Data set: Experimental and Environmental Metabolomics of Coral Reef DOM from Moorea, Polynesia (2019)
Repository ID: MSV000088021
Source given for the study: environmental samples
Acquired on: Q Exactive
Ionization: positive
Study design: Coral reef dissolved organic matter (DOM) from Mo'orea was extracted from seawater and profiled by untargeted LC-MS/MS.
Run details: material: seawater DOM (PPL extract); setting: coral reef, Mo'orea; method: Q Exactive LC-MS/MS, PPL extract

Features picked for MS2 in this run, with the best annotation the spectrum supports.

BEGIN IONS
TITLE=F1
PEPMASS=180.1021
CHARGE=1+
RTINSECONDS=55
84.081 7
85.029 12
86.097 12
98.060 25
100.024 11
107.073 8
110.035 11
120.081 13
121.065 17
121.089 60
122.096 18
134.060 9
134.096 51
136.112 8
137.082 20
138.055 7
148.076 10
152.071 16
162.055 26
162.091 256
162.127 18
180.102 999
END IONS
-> Ion C10H14NO2+, likely [M+H]+ of C10H13NO2; structure open. Confidence 0.90.
Ranked candidates for C10H13NO2 [M+H]+: fusaric acid, CCCCc1ccc(C(=O)O)nc1 10% | 3-(5-ethyl-2-pyridinyl)propanoic acid, CCc1ccc(CCC(=O)O)nc1 4% | none of these 86%
Assigned peaks: 85.029 C4H5O2+ (C6H9N lost) | 98.060 C5H8NO+ (C5H6O lost) | 120.081 C8H10N+ (C2H4O2 lost) | 121.065 C8H9O+ (C2H5NO lost) | 121.089 C8H11N+• | 122.096 C8H12N+ (C2H2O2 lost) | 134.096 C9H12N+ (CH2O2 lost) | 152.071 C8H10NO2+ (C2H4 lost) | 162.091 C10H12NO+ (H2O lost) | 180.102 C10H14NO2+ precursor

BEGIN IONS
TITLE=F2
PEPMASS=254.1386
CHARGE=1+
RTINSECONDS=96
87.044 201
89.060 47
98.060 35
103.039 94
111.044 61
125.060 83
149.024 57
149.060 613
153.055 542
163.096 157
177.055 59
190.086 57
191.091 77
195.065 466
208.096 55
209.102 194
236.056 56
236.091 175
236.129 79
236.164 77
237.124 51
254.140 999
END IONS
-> Ion C13H20NO4+, likely [M+H]+ of C13H19NO4; structure open. Confidence 0.78.
Assigned peaks: 87.044 C4H7O2+ | 89.060 C4H9O2+ | 98.060 C5H8NO+ | 103.039 C4H7O3+ | 111.044 C6H7O2+ | 125.060 C7H9O2+ | 149.060 C9H9O2+ | 153.055 C8H9O3+ | 163.096 C7H15O4+ (C6H5N lost) | 177.055 C10H9O3+ (C3H11NO lost) | 190.086 C11H12NO2+ (C2H8O2 lost) | 195.065 C10H11O4+ (C3H9N lost) | 208.096 C11H14NO3+ (C2H6O lost) | 236.129 C13H18NO3+ (H2O lost) | 254.140 C13H20NO4+ precursor

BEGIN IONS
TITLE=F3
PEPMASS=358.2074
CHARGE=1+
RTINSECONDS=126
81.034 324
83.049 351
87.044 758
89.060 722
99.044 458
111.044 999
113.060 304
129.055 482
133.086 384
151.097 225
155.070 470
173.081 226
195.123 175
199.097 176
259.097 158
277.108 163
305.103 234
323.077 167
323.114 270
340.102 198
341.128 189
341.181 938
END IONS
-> Ion C14H32NO9+, likely [M+NH4]+ of C14H28O9; structure open. Confidence 0.98.
Assigned peaks: 81.034 C5H5O+ | 83.049 C5H7O+ | 87.044 C4H7O2+ | 89.060 C4H9O2+ | 99.044 C5H7O2+ | 111.044 C6H7O2+ | 113.060 C6H9O2+ | 129.055 C6H9O3+ | 133.086 C6H13O3+ | 151.097 C6H15O4+ | 155.070 C8H11O3+ | 173.081 C8H13O4+ | 195.123 C8H19O5+ | 341.181 C14H29O9+ (NH3 lost)
